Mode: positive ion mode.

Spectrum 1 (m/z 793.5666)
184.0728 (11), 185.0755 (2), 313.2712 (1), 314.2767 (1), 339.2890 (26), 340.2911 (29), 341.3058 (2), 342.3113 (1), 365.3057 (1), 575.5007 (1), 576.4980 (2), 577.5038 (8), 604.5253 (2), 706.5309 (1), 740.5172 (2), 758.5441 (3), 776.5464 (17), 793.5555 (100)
No annotation. Observed at 342 s.

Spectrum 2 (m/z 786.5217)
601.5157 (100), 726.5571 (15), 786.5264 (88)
PS 36:3, C42H76NO10P, [M+H]+; phosphatidylserine by its class-specific fragments. Sum composition; the individual chains are not resolved. Observed at 344 s.
Assigned peaks: 786.5264 C42H77NO10P+ precursor; 601.5157 C39H69O4+ (C3H8NO6P lost)

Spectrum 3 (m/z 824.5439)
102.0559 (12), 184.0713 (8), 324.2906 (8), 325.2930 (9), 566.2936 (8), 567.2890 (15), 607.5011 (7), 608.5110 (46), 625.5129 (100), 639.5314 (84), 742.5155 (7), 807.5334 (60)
Lipid: PS 39:5 (C45H78NO10P, [M+H]+). Observed at 344 s.
Assigned peaks: 742.5155 C44H73NO6P+ (CH6O4 lost); 324.2906 C20H38NO2+; 102.0559 C4H8NO2+

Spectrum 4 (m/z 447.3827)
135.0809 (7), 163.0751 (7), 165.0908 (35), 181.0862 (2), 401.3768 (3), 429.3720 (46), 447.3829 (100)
Composition C29H51O3+; not identified further. Class: Prenol lipids. (p = 1.00). Observed at 346 s.
Assigned peaks: 447.3829 C29H51O3+ precursor; 429.3720 C29H49O2+ (H2O lost); 401.3768 C28H49O+ (CH2O2 lost); 181.0862 C10H13O3+; 165.0908 C10H13O2+; 163.0751 C10H11O2+; 135.0809 C9H11O+

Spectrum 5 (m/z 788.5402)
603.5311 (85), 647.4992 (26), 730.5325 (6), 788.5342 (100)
phosphatidylserine; PS 36:2; C42H78NO10P; [M+H]+. Observed at 355 s.
Assigned peaks: 788.5342 C42H79NO10P+ precursor; 730.5325 C40H77NO8P+ (C2H2O2 lost); 647.4992 C36H72O7P+ (C6H7NO3 lost); 603.5311 C39H71O4+ (C3H8NO6P lost)

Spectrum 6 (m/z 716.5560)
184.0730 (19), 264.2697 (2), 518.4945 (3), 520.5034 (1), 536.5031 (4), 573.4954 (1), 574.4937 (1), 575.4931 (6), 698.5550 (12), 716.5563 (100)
Lipid: PC O-32:2 (C40H78NO7P, [M+H]+). Sum composition; the individual chains are not resolved. Observed at 356 s.
Assigned peaks: 716.5563 C40H79NO7P+ precursor; 574.4937 C33H69NO4P+ (C7H10O3 lost); 536.5031 C34H66NO3+ (C6H13O4P lost); 518.4945 C34H64NO2+ (C6H15O5P lost); 264.2697 C18H34N+; 184.0730 C5H15NO4P+

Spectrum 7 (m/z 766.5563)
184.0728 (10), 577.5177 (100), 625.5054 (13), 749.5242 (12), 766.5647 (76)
Fragments are those of a phosphatidylglycerol (or its isomer BMP). Mass fits PG 34:1, C40H77O10P, as [M+NH4]+. Observed at 357 s.
Assigned peaks: 766.5647 C40H81NO10P+ precursor; 625.5054 C37H69O7+ (C3H12NO3P lost); 577.5177 C37H69O4+ (C3H12NO6P lost)

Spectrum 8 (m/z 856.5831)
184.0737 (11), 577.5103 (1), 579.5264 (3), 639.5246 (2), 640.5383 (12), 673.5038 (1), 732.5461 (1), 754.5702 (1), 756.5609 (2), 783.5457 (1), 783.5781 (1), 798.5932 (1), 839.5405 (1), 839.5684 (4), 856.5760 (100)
Fragments are those of a phosphatidylcholine. Mass fits PC 42:9, C50H82NO8P, as [M+H]+. Only the total of carbons and double bonds is known. Observed at 357 s.
Assigned peaks: 856.5760 C50H83NO8P+ precursor; 756.5609 C49H74NO5+ (CH9O3P lost); 640.5383 C38H75NO4P+; 184.0737 C5H15NO4P+

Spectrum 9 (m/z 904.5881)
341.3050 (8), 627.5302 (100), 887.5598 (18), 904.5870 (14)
Likely formula C47H83O13P ([M+NH4]+, ion C47H87NO13P+). Class: Glycerophospholipids. (p = 0.99). Observed at 358 s.
Assigned peaks: 904.5870 C47H87NO13P+ precursor; 887.5598 C47H84O13P+ (NH3 lost); 341.3050 C21H41O3+

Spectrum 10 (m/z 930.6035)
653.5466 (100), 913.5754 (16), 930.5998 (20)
Likely formula C49H85O13P ([M+NH4]+, ion C49H89NO13P+). Class: Glycerophospholipids. (p = 1.00). Observed at 363 s.
Assigned peaks: 930.5998 C49H89NO13P+ precursor; 913.5754 C49H86O13P+ (NH3 lost)

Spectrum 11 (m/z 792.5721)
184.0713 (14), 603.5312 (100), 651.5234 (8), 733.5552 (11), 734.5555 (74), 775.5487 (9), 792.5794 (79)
[M+NH4]+ of PG 36:2, C42H79O10P (rule-based lipid annotation). Sum composition; the individual chains are not resolved. Observed at 365 s.
Assigned peaks: 792.5794 C42H83NO10P+ precursor; 775.5487 C42H80O10P+ (NH3 lost); 651.5234 C39H71O7+ (C3H12NO3P lost); 603.5312 C39H71O4+ (C3H12NO6P lost)

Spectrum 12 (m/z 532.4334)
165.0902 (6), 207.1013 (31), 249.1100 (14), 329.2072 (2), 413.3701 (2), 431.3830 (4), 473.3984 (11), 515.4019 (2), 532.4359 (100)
Likely formula C33H54O4 ([M+NH4]+, ion C33H58NO4+). (p = 0.96). Observed at 374 s.
Assigned peaks: 532.4359 C33H58NO4+ precursor; 473.3984 C31H53O3+ (C2H5NO lost); 249.1100 C14H17O4+; 207.1013 C12H15O3+; 165.0902 C10H13O2+
Possible structures for C33H54O4 [M+NH4]+ (probability): C=C(CCCC(C)CCCC(C)CCCC(C)C)CCc1c(C)c(OC(C)=O)c(C)c(C)c1OC(C)=O (in silico) (11%); CCCCCCCCCCCCCCCCC(C)=CCc1c(C)c(OC(C)=O)c(C)c(C)c1OC(C)=O (6%); not listed (83%)

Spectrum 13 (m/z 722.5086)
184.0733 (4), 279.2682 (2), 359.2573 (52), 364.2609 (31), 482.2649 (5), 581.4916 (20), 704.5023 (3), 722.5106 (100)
Composition C41H73NO7P+; not identified further. Class: Glycerophospholipids. (p = 1.00). Observed at 374 s.
Assigned peaks: 722.5106 C41H73NO7P+ precursor; 704.5023 C41H71NO6P+ (H2O lost); 581.4916 C39H65O3+ (C2H8NO4P lost); 482.2649 C25H41NO6P+; 359.2573 C23H35O3+; 279.2682 C19H35O+; 184.0733 C5H15NO4P+

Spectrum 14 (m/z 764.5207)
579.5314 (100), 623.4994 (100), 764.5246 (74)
PE 38:6, C43H74NO8P, [M+H]+; phosphatidylethanolamine by its class-specific fragments. Sum composition; the individual chains are not resolved. Observed at 374 s.
Assigned peaks: 764.5246 C43H75NO8P+ precursor; 579.5314 C37H71O4+ (C6H4NO4P lost)

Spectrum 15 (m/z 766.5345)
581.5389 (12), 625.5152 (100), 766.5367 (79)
phosphatidylethanolamine; PE 38:5; C43H76NO8P; [M+H]+. Observed at 374 s.

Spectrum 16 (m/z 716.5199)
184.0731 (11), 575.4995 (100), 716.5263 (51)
Composition C39H75NO8P+; not identified further. Class: Glycerophospholipids. (p = 1.00). Observed at 376 s.
Assigned peaks: 716.5263 C39H75NO8P+ precursor; 575.4995 C37H67O4+ (C2H8NO4P lost); 184.0731 C5H15NO4P+

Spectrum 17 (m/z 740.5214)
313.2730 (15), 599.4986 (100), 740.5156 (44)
PE 36:4, C41H74NO8P, [M+H]+; phosphatidylethanolamine by its class-specific fragments. Sum composition; the individual chains are not resolved. Observed at 379 s.
Assigned peaks: 740.5156 C41H75NO8P+ precursor; 313.2730 C19H37O3+

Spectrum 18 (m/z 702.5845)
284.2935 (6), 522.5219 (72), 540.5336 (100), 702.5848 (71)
C40H79NO8, [M+H]+: HexCer 34:0;O2 or an isomer (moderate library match). Only the total of carbons and double bonds is known. (hexosylceramide). Observed at 381 s.
Assigned peaks: 702.5848 C40H80NO8+ precursor; 540.5336 C34H70NO3+ (C6H10O5 lost); 522.5219 C34H68NO2+ (C6H12O6 lost); 284.2935 C18H38NO+

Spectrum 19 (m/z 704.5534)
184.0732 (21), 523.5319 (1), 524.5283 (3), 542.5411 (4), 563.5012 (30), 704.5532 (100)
ether phosphatidylcholine; PC O-31:1; C39H78NO7P; [M+H]+. Observed at 382 s.
Assigned peaks: 704.5532 C39H79NO7P+ precursor; 563.5012 C36H67O4+ (C3H12NO3P lost); 184.0732 C5H15NO4P+

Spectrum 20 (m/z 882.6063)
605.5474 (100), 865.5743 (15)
Likely formula C45H85O13P ([M+NH4]+, ion C45H89NO13P+). Class: Glycerophospholipids. (p = 1.00). Observed at 382 s.
Assigned peaks: 865.5743 C45H86O13P+ (NH3 lost); 605.5474 C39H73O4+

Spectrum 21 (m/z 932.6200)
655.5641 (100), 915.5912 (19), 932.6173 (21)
Likely formula C49H87O13P ([M+NH4]+, ion C49H91NO13P+). Class: Glycerophospholipids. (p = 1.00). Observed at 383 s.
Assigned peaks: 932.6173 C49H91NO13P+ precursor; 915.5912 C49H88O13P+ (NH3 lost); 655.5641 C43H75O4+

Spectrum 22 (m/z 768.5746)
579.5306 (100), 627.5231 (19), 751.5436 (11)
Lipid: PG 34:0 (C40H79O10P, [M+NH4]+). Observed at 385 s.
Assigned peaks: 751.5436 C40H80O10P+ (NH3 lost); 627.5231 C37H71O7+ (C3H12NO3P lost)

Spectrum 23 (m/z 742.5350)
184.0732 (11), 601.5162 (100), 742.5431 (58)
Composition C41H77NO8P+; not identified further. Class: Glycerophospholipids. (p = 0.90). Observed at 389 s.
Assigned peaks: 742.5431 C41H77NO8P+ precursor; 601.5162 C39H69O4+ (C2H8NO4P lost); 184.0732 C5H15NO4P+

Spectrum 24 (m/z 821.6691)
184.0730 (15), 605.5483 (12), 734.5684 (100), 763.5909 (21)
Composition C45H94N2O8P+; not identified further. (p = 0.97). Observed at 391 s.
Assigned peaks: 763.5909 C41H84N2O8P+ (C4H10 lost); 734.5684 C40H81NO8P+ (C5H13N lost); 184.0730 C5H15NO4P+

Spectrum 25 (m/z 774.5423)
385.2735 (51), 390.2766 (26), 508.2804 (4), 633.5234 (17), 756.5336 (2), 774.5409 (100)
Likely formula C45H76NO7P ([M+H]+, ion C45H77NO7P+). Class: Glycerophospholipids. (p = 1.00). Observed at 397 s.
Assigned peaks: 774.5409 C45H77NO7P+ precursor; 756.5336 C45H75NO6P+ (H2O lost); 633.5234 C43H69O3+ (C2H8NO4P lost); 508.2804 C27H43NO6P+

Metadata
Organism or sample type: Homo sapiens
Material: cultured cells
Strain: GSC 8-11
Genotype: scrambled shRNA control
Project: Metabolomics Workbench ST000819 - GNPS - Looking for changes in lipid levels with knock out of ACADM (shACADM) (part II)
